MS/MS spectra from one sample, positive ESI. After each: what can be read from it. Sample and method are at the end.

{"spectrum_id": 1, "prec_mz": 215.1798, "charge": "1+", "peaks": [[55.0548,6,"C4H7+ loss of C12H16"],[81.0700,5,"C6H9+ loss of C10H14"],[83.0857,37,"C6H11+ loss of C10H12"],[95.0856,5,"C7H11+ loss of C9H12"],[105.0700,9,"C8H9+ loss of C8H14"],[119.0856,7,"C9H11+ loss of C7H12"],[133.1012,100,"C10H13+ loss of C6H10"],[134.1046,11],[145.1012,11,"C11H13+ loss of C5H10"],[147.1169,21,"C11H15+ loss of C5H8"],[159.1170,21,"C12H15+ loss of C4H8"],[182.0958,7],[205.0987,6],[215.1797,80,"C16H23+ precursor"]]}
Call: Composition C16H23+; not identified further. tR 3.1 min.

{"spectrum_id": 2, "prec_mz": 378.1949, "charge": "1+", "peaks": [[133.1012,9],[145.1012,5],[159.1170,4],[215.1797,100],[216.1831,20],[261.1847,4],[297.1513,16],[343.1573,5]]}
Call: Unassigned. tR 3.1 min.

{"spectrum_id": 3, "prec_mz": 395.2934, "charge": "1+", "peaks": [[81.0701,37,"C6H9+"],[95.0856,18,"C7H11+"],[107.0856,20,"C8H11+"],[109.1013,43,"C8H13+"],[110.0713,37],[145.1012,23,"C11H13+"],[156.0768,19],[157.1013,24,"C12H13+"],[159.1171,17,"C12H15+"],[251.1795,29,"C19H23+ loss of C8H16O2"],[350.2441,27],[377.2841,50,"C27H37O+ loss of H2O"],[378.2871,17],[395.2944,100,"C27H39O2+ precursor"]]}
Call: Composition C27H39O2+; not identified further. Class: Steroids and steroid derivatives. tR 2.9 min.

{"spectrum_id": 4, "prec_mz": 260.2216, "charge": "1+", "peaks": [[69.0702,10,"C5H9+ loss of C9H21NO3"],[81.0701,13,"C6H9+ loss of C8H21NO3"],[95.0856,17,"C7H11+ loss of C7H19NO3"],[109.1012,13,"C8H13+ loss of C6H17NO3"],[133.1011,11,"C10H13+ loss of C4H17NO3"],[186.1039,28],[215.1439,10],[215.1795,19],[224.2011,79,"C14H26NO+ loss of 2 H2O"],[225.2044,14],[241.1228,12],[242.2115,100,"C14H28NO2+ loss of H2O"],[243.2148,19],[260.2220,64,"C14H30NO3+ precursor"]]}
Call: Likely formula C14H29NO3 ([M+H]+, ion C14H30NO3+). Class: Fatty Acyls. tR 3.0 min.

{"spectrum_id": 5, "prec_mz": 449.3268, "charge": "1+", "peaks": [[81.0701,56,"C6H9+"],[95.0856,39,"C7H11+"],[107.0856,34,"C8H11+"],[109.1013,80,"C8H13+"],[145.1013,34,"C11H13+"],[147.0441,45,"C9H7O2+"],[159.1170,35,"C12H15+"],[251.1794,37],[308.1123,36],[377.2845,72,"C27H37O+ loss of H8O4"],[395.2950,100,"C27H39O2+ loss of 3 H2O"],[413.3058,95,"C27H41O3+ loss of 2 H2O"],[414.3091,36],[431.3170,35,"C27H43O4+ loss of H2O"]]}
Call: Composition C27H45O5+; not identified further. Class: Steroids and steroid derivatives. tR 2.9 min.

{"spectrum_id": 6, "prec_mz": 315.1945, "charge": "1+", "peaks": [[81.0701,44,"C6H9+"],[85.0649,78,"C5H9O+"],[95.0856,45,"C7H11+"],[107.0855,46,"C8H11+"],[126.0914,37],[145.1012,46,"C11H13+ loss of C9H14O3"],[147.1169,36,"C11H15+ loss of C9H12O3"],[149.0962,38,"C10H13O+ loss of C10H14O2"],[215.1436,42,"C15H19O+ loss of C5H8O2"],[223.1487,38,"C17H19+ loss of C3H8O3"],[269.1898,100,"C19H25O+ loss of CH2O2"],[279.2096,36],[297.2205,86],[315.1950,75,"C20H27O3+ precursor"]]}
Call: Composition C20H27O3+; not identified further. tR 3.0 min.
Candidates, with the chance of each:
CC(C)c1ccc2c(c1)C(=O)CC1C(C)(C(=O)O)CCCC21C as [M+H]+, p=12%
CC(C)(O)c1ccc2c(c1)C(O)CC1C(C)(C(=O)O)CCCC21C as [M+H-H2O]+, p=9%
12-Oxograndiflorenic acid, C=C1CC23CCC4C(C)(C(=O)O)CCCC4(C)C2=CC(=O)C1C3 as [M+H]+, p=5%
CC(C)c1ccc2c(c1)C(OO)CC1C(C)(C(=O)O)CCCC21C as [M+H-H2O]+, p=4%
not listed, p=70%

{"spectrum_id": 7, "prec_mz": 611.3440, "charge": "1+", "peaks": [[83.0857,9,"C6H11+"],[126.0915,9,"C7H12NO+"],[180.1020,15,"C10H14NO2+"],[194.0814,8,"C10H12NO3+"],[285.1592,8,"C17H21N2O2+"],[301.1542,33,"C17H21N2O3+"],[329.1490,10,"C18H21N2O4+"],[343.1655,37,"C19H23N2O4+"],[344.1732,100,"C19H24N2O4+•"],[345.1768,19],[468.2495,88,"C26H34N3O5+ loss of C7H13NO2"],[469.2533,26],[593.3340,41,"C33H45N4O6+ loss of H2O"],[594.3373,16]]}
Call: Likely formula C33H46N4O7 ([M+H]+, ion C33H47N4O7+). tR 3.1 min.

{"spectrum_id": 8, "prec_mz": 307.1635, "charge": "1+", "peaks": [[97.0648,27,"C6H9O+"],[108.0444,19,"C6H6NO+ loss of C10H17NO3"],[122.0600,54,"C7H8NO+ loss of C9H15NO3"],[138.0913,57,"C8H12NO+ loss of C8H11NO3"],[140.1069,26,"C8H14NO+ loss of C8H9NO3"],[150.0551,90,"C8H8NO2+ loss of C8H15NO2"],[164.0707,44,"C9H10NO2+ loss of C7H13NO2"],[230.1176,24,"C14H16NO2+ loss of C2H7NO2"],[244.1331,30,"C15H18NO2+ loss of CH5NO2"],[272.1278,67,"C16H18NO3+ loss of H2O + NH3"],[273.1313,15],[289.1542,100,"C16H21N2O3+ loss of H2O"],[290.1339,39],[307.1643,22,"C16H23N2O4+ precursor"]]}
Call: Composition C16H23N2O4+; not identified further. tR 2.9 min.

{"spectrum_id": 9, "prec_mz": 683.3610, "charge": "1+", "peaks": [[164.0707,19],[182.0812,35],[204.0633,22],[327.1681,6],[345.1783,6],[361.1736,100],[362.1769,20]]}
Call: Unknown. tR 2.9 min.

{"spectrum_id": 10, "prec_mz": 321.1806, "charge": "1+", "peaks": [[55.0548,8,"C4H7+"],[83.0857,19,"C6H11+"],[108.0808,53,"C7H10N+"],[126.0914,44,"C7H12NO+ loss of C10H13NO3"],[136.0757,16,"C8H10NO+ loss of C9H15NO3"],[150.0915,75,"C9H12NO+ loss of C8H13NO3"],[168.1021,100,"C9H14NO2+ loss of C8H11NO2"],[169.1056,10],[178.0864,59,"C10H12NO2+ loss of C7H13NO2"],[196.0969,29,"C10H14NO3+ loss of C7H11NO"],[275.1752,33,"C16H23N2O2+ loss of CH2O2"],[303.1699,31,"C17H23N2O3+ loss of H2O"],[304.1732,8],[321.1807,11,"C17H25N2O4+ precursor"]]}
Call: Composition C17H25N2O4+; not identified further. tR 3.1 min.

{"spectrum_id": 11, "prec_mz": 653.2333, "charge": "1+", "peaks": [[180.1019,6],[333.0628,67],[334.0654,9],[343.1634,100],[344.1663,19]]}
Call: No confident match or formula. tR 3.1 min.

{"spectrum_id": 12, "prec_mz": 277.1432, "charge": "1+", "peaks": [[135.0804,38,"C9H11O+ loss of C7H10O3"],[161.0598,5,"C10H9O2+ loss of C6H12O2"],[163.0754,100,"C10H11O2+ loss of C6H10O2"],[164.0788,12],[259.1327,24,"C16H19O3+ loss of H2O"],[260.1358,5],[277.1427,10,"C16H21O4+ precursor"]]}
Call: Composition C16H21O4+; not identified further. tR 3.1 min.

{"spectrum_id": 13, "prec_mz": 210.1122, "charge": "1+", "peaks": [[81.0701,1,"C6H9+ loss of C5H7NO3"],[83.0857,2,"C6H11+ loss of C5H5NO3"],[93.0700,1,"C7H9+ loss of C4H7NO3"],[105.0336,6,"C7H5O+ loss of C4H11NO2"],[124.0760,1,"C7H10NO+ loss of C4H6O2"],[126.0914,1,"C7H12NO+ loss of C4H4O2"],[136.0757,11,"C8H10NO+ loss of C3H6O2"],[149.0598,12,"C9H9O2+ loss of C2H7NO"],[150.0913,4,"C9H12NO+ loss of C2H4O2"],[151.0987,2,"C9H13NO+•"],[165.1512,1],[178.0865,3,"C10H12NO2+ loss of CH4O"],[195.0890,3,"C10H13NO3+•"],[210.1126,100,"C11H16NO3+ precursor"]]}
Call: Composition C11H16NO3+; not identified further. tR 2.9 min.

{"spectrum_id": 14, "prec_mz": 293.2099, "charge": "1+", "peaks": [[67.0546,46,"C5H7+"],[81.0701,78,"C6H9+"],[93.0700,52,"C7H9+"],[95.0855,60,"C7H11+ loss of C11H18O3"],[105.0699,56,"C8H9+ loss of C10H20O3"],[107.0856,48,"C8H11+ loss of C10H18O3"],[123.0804,95,"C8H11O+ loss of C10H18O2"],[133.1013,46,"C10H13+ loss of C8H16O3"],[137.0961,43,"C9H13O+ loss of C9H16O2"],[151.0754,42,"C9H11O2+ loss of C9H18O"],[151.1118,59,"C10H15O+ loss of C8H14O2"],[159.1170,42,"C12H15+ loss of C6H14O3"],[275.2003,100,"C18H27O2+ loss of H2O"],[293.2112,95,"C18H29O3+ precursor"]]}
Call: Composition C18H29O3+; not identified further. tR 3.0 min.

{"spectrum_id": 15, "prec_mz": 309.2061, "charge": "1+", "peaks": [[69.0702,6,"C5H9+"],[81.0337,7,"C5H5O+"],[81.0701,12,"C6H9+"],[93.0700,9,"C7H9+"],[95.0856,6,"C7H11+"],[99.0805,6,"C6H11O+"],[123.0805,6,"C8H11O+ loss of C10H18O3"],[147.0441,100,"C9H7O2+ loss of C9H22O2"],[148.0474,10],[151.0754,6,"C9H11O2+ loss of C9H18O2"],[262.1550,7],[273.1846,9,"C18H25O2+ loss of 2 H2O"],[291.0866,6],[291.1947,14,"C18H27O3+ loss of H2O"]]}
Call: Composition C18H29O4+; not identified further. tR 3.0 min.

{"spectrum_id": 16, "prec_mz": 514.3208, "charge": "1+", "peaks": [[98.0601,10,"C5H8NO+"],[100.0758,8,"C5H10NO+"],[108.0478,100,"C3H10NOS+"],[180.1020,16,"C10H14NO2+"],[181.1053,8,"C11H17S+"],[209.1327,9,"C16H17+"],[317.2261,22,"C24H29+ loss of C3H19NO6S"],[335.2368,35,"C24H31O+ loss of C3H17NO5S"],[336.2402,9],[378.2794,49,"C26H36NO+ loss of CH12O5S"],[379.2834,14],[396.2901,20,"C26H38NO2+ loss of CH10O4S"],[442.2768,20,"C27H40NO2S+ loss of H8O4"],[460.2863,10,"C27H42NO3S+ loss of 3 H2O"]]}
Call: Likely formula C27H47NO6S ([M+H]+, ion C27H48NO6S+). Class: Steroids and steroid derivatives. tR 2.9 min.
Candidates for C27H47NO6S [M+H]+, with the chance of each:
CC(CCC(=O)NCCS(C)=O)C1CCC2C3C(O)C(O)C4CC(O)CCC4(C)C3CC(O)C12C (in silico), p=12%
not listed, p=88%

{"spectrum_id": 17, "prec_mz": 289.2150, "charge": "1+", "peaks": [[81.0701,49,"C6H9+"],[93.0700,43,"C7H9+ loss of C12H20O2"],[95.0856,56,"C7H11+ loss of C12H18O2"],[107.0856,50,"C8H11+ loss of C11H18O2"],[109.1013,35,"C8H13+ loss of C11H16O2"],[121.1013,34],[131.0856,34,"C10H11+ loss of C9H18O2"],[133.1013,36,"C10H13+ loss of C9H16O2"],[145.1012,41,"C11H13+ loss of C8H16O2"],[147.1169,100,"C11H15+ loss of C8H14O2"],[149.1327,37,"C11H17+ loss of C8H12O2"],[253.1953,48,"C19H25+ loss of 2 H2O"],[271.2054,89,"C19H27O+ loss of H2O"],[289.2157,84,"C19H29O2+ precursor"]]}
Call: Composition C19H29O2+; not identified further. tR 3.0 min.

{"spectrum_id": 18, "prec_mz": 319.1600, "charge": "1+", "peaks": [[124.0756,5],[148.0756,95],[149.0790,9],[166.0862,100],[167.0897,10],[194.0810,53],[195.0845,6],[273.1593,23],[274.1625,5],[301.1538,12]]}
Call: No annotation. tR 2.9 min.

{"spectrum_id": 19, "prec_mz": 427.2837, "charge": "1+", "peaks": [[81.0701,34,"C6H9+"],[95.0856,40,"C7H11+"],[113.0961,56,"C7H13O+"],[145.1013,31,"C11H13+"],[147.0441,38,"C9H7O2+"],[157.1012,45,"C12H13+"],[159.1170,32,"C12H15+"],[209.1328,26,"C16H17+"],[251.1794,36,"C19H23+ loss of C8H16O4"],[317.2105,25,"C20H29O3+ loss of C7H10O"],[363.2687,28,"C26H35O+ loss of CH2O2 + H2O"],[409.2738,100,"C27H37O3+ loss of H2O"],[410.2778,32],[427.2827,86,"C27H39O4+ precursor"]]}
Call: Composition C27H39O4+; not identified further. Class: Steroids and steroid derivatives. tR 2.9 min.

{"spectrum_id": 20, "prec_mz": 225.1123, "charge": "1+", "peaks": [[137.0598,100,"C8H9O2+ loss of C4H8O2"],[138.0631,8],[161.0962,22,"C11H13O+ loss of CH2O2 + H2O"],[165.0907,4,"C10H13O2+ loss of C2H4O2"],[179.1067,23,"C11H15O2+ loss of CH2O2"],[207.1017,33,"C12H15O3+ loss of H2O"],[208.1055,5]]}
Call: Likely formula C12H16O4 ([M+H]+, ion C12H17O4+). tR 2.8 min.

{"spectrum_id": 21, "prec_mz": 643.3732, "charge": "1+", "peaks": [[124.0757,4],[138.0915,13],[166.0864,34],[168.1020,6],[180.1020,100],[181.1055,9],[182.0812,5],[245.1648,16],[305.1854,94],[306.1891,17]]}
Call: No confident match or formula. tR 2.9 min.

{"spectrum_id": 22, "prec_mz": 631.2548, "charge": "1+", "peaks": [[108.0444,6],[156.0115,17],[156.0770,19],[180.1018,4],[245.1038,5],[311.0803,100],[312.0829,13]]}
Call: Unassigned. tR 3.1 min.

{"spectrum_id": 23, "prec_mz": 367.2480, "charge": "1+", "peaks": [[81.0700,26,"C6H9+"],[95.0856,30,"C7H11+"],[105.0699,34,"C8H9+"],[107.0856,30,"C8H11+"],[119.0856,26,"C9H11+"],[131.0855,26,"C10H11+"],[133.1012,31,"C10H13+"],[145.1012,27,"C11H13+"],[147.1169,44,"C11H15+"],[295.2051,28,"C21H27O+ loss of H8O4"],[313.2151,52,"C21H29O2+ loss of 3 H2O"],[331.2263,100,"C21H31O3+ loss of 2 H2O"],[332.2297,22],[349.2370,50,"C21H33O4+ loss of H2O"]]}
Call: Composition C21H35O5+; not identified further. Class: Steroids and steroid derivatives. tR 3.0 min.

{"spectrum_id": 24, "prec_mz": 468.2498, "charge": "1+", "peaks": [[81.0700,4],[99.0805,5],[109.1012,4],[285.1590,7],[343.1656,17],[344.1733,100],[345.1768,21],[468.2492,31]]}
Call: Unassigned. tR 3.0 min.

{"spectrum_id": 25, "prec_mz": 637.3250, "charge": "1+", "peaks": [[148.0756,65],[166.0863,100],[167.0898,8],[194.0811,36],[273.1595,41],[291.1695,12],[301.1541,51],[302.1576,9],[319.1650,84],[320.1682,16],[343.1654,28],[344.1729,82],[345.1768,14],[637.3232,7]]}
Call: No annotation. tR 3.0 min.

{"spectrum_id": 26, "prec_mz": 415.3200, "charge": "1+", "peaks": [[81.0701,62,"C6H9+"],[95.0856,33,"C7H11+"],[107.0492,44,"C7H7O+"],[107.0856,33,"C8H11+"],[109.1013,100,"C8H13+"],[145.1013,28,"C11H13+"],[147.0442,47,"C9H7O2+"],[147.1169,37,"C11H15+"],[159.1169,33,"C12H15+"],[271.2057,27,"C19H27O+ loss of C8H16O2"],[315.1969,26,"C20H27O3+ loss of C7H16"],[379.3014,31,"C27H39O+ loss of 2 H2O"],[397.3115,53,"C27H41O2+ loss of H2O"],[415.3232,62,"C27H43O3+ precursor"]]}
Call: Composition C27H43O3+; not identified further. Class: Steroids and steroid derivatives. tR 3.0 min.

{"spectrum_id": 27, "prec_mz": 339.1067, "charge": "1+", "peaks": [[145.0284,18,"C9H5O2+ loss of C7H14O6"],[164.0706,10],[177.0546,100,"C10H9O3+ loss of C6H10O5"],[178.0580,11],[182.0811,8],[339.1068,5,"C16H19O8+ precursor"]]}
Call: Composition C16H19O8+; not identified further. Class: Cinnamic acids and derivatives. tR 2.9 min.

{"spectrum_id": 28, "prec_mz": 377.2835, "charge": "1+", "peaks": [[81.0701,38,"C6H9+"],[83.0858,19,"C6H11+"],[93.0700,24,"C7H9+"],[95.0855,27,"C7H11+"],[107.0856,26,"C8H11+"],[109.1013,47,"C8H13+"],[119.0856,23,"C9H11+"],[145.1013,19,"C11H13+"],[157.1014,35,"C12H13+"],[165.0181,20],[209.1331,20,"C16H17+ loss of C11H20O"],[251.1790,30,"C19H23+ loss of C8H14O"],[285.0755,32],[377.2843,100,"C27H37O+ precursor"]]}
Call: Composition C27H37O+; not identified further. Another ion of the same compound would help confirm this. tR 2.9 min.

{"spectrum_id": 29, "prec_mz": 305.1852, "charge": "1+", "peaks": [[95.0856,7,"C7H11+"],[108.0808,6,"C7H10N+ loss of C10H15NO3"],[124.0757,8,"C7H10NO+ loss of C10H15NO2"],[138.0913,16,"C8H12NO+ loss of C9H13NO2"],[166.0864,29,"C9H12NO2+ loss of C8H13NO"],[168.1020,5,"C9H14NO2+ loss of C8H11NO"],[180.1020,100,"C10H14NO2+ loss of C7H11NO"],[181.1054,13],[245.1648,16,"C15H21N2O+ loss of C2H4O2"],[305.1852,14,"C17H25N2O3+ precursor"]]}
Call: Composition C17H25N2O3+; not identified further. tR 2.9 min.

{"spectrum_id": 30, "prec_mz": 255.2105, "charge": "1+", "peaks": [[67.0546,17,"C5H7+ loss of C14H20"],[69.0703,16,"C5H9+ loss of C14H18"],[81.0701,32,"C6H9+ loss of C13H18"],[93.0700,21,"C7H9+ loss of C12H18"],[95.0856,18,"C7H11+ loss of C12H16"],[105.0700,17,"C8H9+ loss of C11H18"],[107.0856,17,"C8H11+ loss of C11H16"],[119.0858,18,"C9H11+ loss of C10H16"],[145.1013,21,"C11H13+ loss of C8H14"],[147.1169,17,"C11H15+ loss of C8H12"],[159.1170,25,"C12H15+ loss of C7H12"],[173.1325,24,"C13H17+ loss of C6H10"],[219.1385,22],[255.2107,100,"C19H27+ precursor"]]}
Call: Composition C19H27+; not identified further. Class: Steroids and steroid derivatives. tR 3.0 min.

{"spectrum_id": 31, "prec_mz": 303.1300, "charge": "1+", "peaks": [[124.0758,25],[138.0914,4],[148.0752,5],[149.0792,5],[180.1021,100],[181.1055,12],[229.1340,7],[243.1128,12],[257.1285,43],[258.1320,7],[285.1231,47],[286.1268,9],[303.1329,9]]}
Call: Unknown. tR 3.0 min.

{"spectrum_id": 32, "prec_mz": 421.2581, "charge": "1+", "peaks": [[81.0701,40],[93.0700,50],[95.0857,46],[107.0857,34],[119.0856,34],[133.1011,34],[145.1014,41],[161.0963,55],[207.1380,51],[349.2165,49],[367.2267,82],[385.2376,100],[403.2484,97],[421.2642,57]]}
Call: No confident match or formula. tR 3.0 min.

{"spectrum_id": 33, "prec_mz": 327.2166, "charge": "1+", "peaks": [[79.0544,51,"C6H7+"],[81.0701,93,"C6H9+"],[93.0700,68,"C7H9+"],[95.0855,79,"C7H11+"],[97.0649,75,"C6H9O+"],[99.0805,79,"C6H11O+"],[105.0700,54,"C8H9+"],[107.0856,60,"C8H11+"],[119.0855,58,"C9H11+"],[123.0804,50,"C8H11O+"],[131.0856,65,"C10H11+ loss of C8H20O5"],[145.1012,72,"C11H13+ loss of C7H18O5"],[273.1848,63,"C18H25O2+ loss of 3 H2O"],[291.1941,100,"C18H27O3+ loss of 2 H2O"]]}
Call: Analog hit: FA 18:2;O3 | [M+H-H2O]+ | delta +15.9949 | +O. That gives C18H31O5+. Treat the relationship as a lead only. tR 2.9 min.

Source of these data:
Organism or sample type: Rattus norvegicus
Mass spectrometer: Q Exactive
Study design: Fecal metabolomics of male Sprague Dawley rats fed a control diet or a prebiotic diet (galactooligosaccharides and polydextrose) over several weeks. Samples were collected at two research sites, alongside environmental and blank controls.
Material: feces
Data set: ONR RatStudy
Keywords: Sleep Deprivation
Repository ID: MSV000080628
